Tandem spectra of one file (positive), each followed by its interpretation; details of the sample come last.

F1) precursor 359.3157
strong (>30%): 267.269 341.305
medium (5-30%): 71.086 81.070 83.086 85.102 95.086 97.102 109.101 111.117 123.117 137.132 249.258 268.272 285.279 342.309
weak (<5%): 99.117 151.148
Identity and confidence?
Tentative: MG 18:0 (C21H42O4, [M+H]+). Retention 15.4 min.
Peak assignments: m/z 71.086 C5H11+; m/z 81.070 C6H9+; m/z 83.086 C6H11+; m/z 85.102 C6H13+; m/z 95.086 C7H11+; m/z 97.102 C7H13+; m/z 99.117 C7H15+; m/z 109.101 C8H13+; m/z 111.117 C8H15+; m/z 123.117 C9H15+; m/z 137.132 C10H17+; m/z 151.148 C11H19+; m/z 249.258 C18H33+; m/z 267.269 C18H35O+ (loss of C3H8O3); m/z 285.279 C18H37O2+ (loss of C3H6O2); m/z 341.305 C21H41O3+ (loss of H2O)

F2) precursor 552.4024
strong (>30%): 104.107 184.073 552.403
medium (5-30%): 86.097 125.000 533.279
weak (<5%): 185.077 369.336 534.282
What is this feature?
Level 3: LPC 20:0 | C28H58NO7P | [M+H]+. Retention 13.4 min.
Peak assignments: m/z 86.097 C5H12N+; m/z 104.107 C5H14NO+; m/z 125.000 C2H6O4P+; m/z 184.073 C5H15NO4P+; m/z 552.403 C28H59NO7P+ (precursor)

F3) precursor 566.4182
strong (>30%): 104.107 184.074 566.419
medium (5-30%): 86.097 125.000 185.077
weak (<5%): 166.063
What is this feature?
Level 3: LPC 21:0 | C29H60NO7P | [M+H]+. Branching and the place of the chain on the backbone are not determined. Retention 13.8 min.
Peak assignments: m/z 86.097 C5H12N+; m/z 104.107 C5H14NO+; m/z 125.000 C2H6O4P+; m/z 184.074 C5H15NO4P+; m/z 566.419 C29H61NO7P+ (precursor)

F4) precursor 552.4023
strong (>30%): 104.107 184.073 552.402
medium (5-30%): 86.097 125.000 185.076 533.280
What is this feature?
LPC 20:0, C28H58NO7P, [M+H]+; lysophosphatidylcholine by its class-specific fragments. Retention 13.4 min.
Peak assignments: m/z 86.097 C5H12N+; m/z 104.107 C5H14NO+; m/z 125.000 C2H6O4P+; m/z 184.073 C5H15NO4P+; m/z 552.402 C28H59NO7P+ (precursor)

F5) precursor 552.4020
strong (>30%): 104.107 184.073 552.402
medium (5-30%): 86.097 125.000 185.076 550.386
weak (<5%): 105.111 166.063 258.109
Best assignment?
Fragments are those of a lysophosphatidylcholine. Mass fits LPC 20:0, C28H58NO7P, as [M+H]+. Retention 12.3 min.
Peak assignments: m/z 86.097 C5H12N+; m/z 104.107 C5H14NO+; m/z 125.000 C2H6O4P+; m/z 184.073 C5H15NO4P+; m/z 552.402 C28H59NO7P+ (precursor)

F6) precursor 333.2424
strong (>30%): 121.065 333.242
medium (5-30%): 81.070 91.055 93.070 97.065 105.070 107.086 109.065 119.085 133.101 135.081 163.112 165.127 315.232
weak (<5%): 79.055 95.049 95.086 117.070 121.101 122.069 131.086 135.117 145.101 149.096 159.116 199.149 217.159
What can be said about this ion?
C21H33O3+; most likely C21H32O3 as [M+H]+. No structure assigned. Estimated probability 0.73. Retention 13.4 min.
Peak assignments: m/z 79.055 C6H7+; m/z 81.070 C6H9+; m/z 91.055 C7H7+; m/z 93.070 C7H9+; m/z 95.049 C6H7O+; m/z 95.086 C7H11+; m/z 97.065 C6H9O+; m/z 105.070 C8H9+; m/z 107.086 C8H11+; m/z 109.065 C7H9O+; m/z 117.070 C9H9+; m/z 119.085 C9H11+; m/z 121.065 C8H9O+; m/z 121.101 C9H13+; m/z 131.086 C10H11+; m/z 133.101 C10H13+; m/z 135.081 C9H11O+; m/z 135.117 C10H15+; m/z 145.101 C11H13+; m/z 149.096 C10H13O+; m/z 159.116 C12H15+; m/z 163.112 C11H15O+; m/z 165.127 C11H17O+; m/z 217.159 C15H21O+; m/z 315.232 C21H31O2+ (loss of H2O); m/z 333.242 C21H33O3+ (precursor)

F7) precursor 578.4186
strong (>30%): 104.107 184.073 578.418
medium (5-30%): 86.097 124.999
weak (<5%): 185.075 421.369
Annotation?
Fragments are those of a lysophosphatidylcholine. Mass fits LPC 22:1, C30H60NO7P, as [M+H]+. Retention 13.6 min.
Peak assignments: m/z 86.097 C5H12N+; m/z 104.107 C5H14NO+; m/z 124.999 C2H6O4P+; m/z 184.073 C5H15NO4P+; m/z 421.369 C27H49O3+; m/z 578.418 C30H61NO7P+ (precursor)

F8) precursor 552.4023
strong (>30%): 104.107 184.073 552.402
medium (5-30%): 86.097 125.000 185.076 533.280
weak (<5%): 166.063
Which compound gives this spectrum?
LPC 20:0, C28H58NO7P, [M+H]+; lysophosphatidylcholine by its class-specific fragments. Branching and the place of the chain on the backbone are not determined. Retention 13.5 min.
Peak assignments: m/z 86.097 C5H12N+; m/z 104.107 C5H14NO+; m/z 125.000 C2H6O4P+; m/z 184.073 C5H15NO4P+; m/z 552.402 C28H59NO7P+ (precursor)

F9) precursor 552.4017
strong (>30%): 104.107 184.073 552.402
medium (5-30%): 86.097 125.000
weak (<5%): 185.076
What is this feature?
lysophosphatidylcholine; LPC 20:0; C28H58NO7P; [M+H]+. Retention 12.3 min.
Peak assignments: m/z 86.097 C5H12N+; m/z 104.107 C5H14NO+; m/z 125.000 C2H6O4P+; m/z 184.073 C5H15NO4P+; m/z 552.402 C28H59NO7P+ (precursor)

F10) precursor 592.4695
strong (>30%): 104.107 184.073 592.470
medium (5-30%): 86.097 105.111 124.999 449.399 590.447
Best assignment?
Lipid LPC O-24:1 (C32H66NO6P, [M+H]+); chains and positions are not fixed. Estimated probability 0.94. Retention 15.6 min.
Peak assignments: m/z 86.097 C5H12N+; m/z 104.107 C5H14NO+; m/z 124.999 C2H6O4P+; m/z 184.073 C5H15NO4P+; m/z 449.399 C29H53O3+; m/z 592.470 C32H67NO6P+ (precursor)

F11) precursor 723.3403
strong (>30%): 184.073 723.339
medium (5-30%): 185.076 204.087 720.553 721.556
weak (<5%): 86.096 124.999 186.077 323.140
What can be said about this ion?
C39H44FN8O5+ fits the precursor and fragments; [M+H]+ of C39H43FN8O5. Structure not assigned. Retention 14.7 min.
Peak assignments: m/z 86.096 C5H12N+; m/z 184.073 C4H11FN3O4+; m/z 723.339 C39H44FN8O5+ (precursor)

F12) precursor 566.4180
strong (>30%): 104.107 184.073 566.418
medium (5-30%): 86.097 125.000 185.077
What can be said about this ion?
LPC 21:0, C29H60NO7P, [M+H]+; lysophosphatidylcholine by its class-specific fragments. Retention 13.9 min.
Peak assignments: m/z 86.097 C5H12N+; m/z 104.107 C5H14NO+; m/z 125.000 C2H6O4P+; m/z 184.073 C5H15NO4P+; m/z 566.418 C29H61NO7P+ (precursor)

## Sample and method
Organism: Aplysina (sponge)
Sample metadata: method: C18 reversed phase, positive ESI, Bruker ImpactII Qq-TOF; material: frozen sponge tissue; extract: dichloromethane-methanol (1:1); setting: Florida Keys
Data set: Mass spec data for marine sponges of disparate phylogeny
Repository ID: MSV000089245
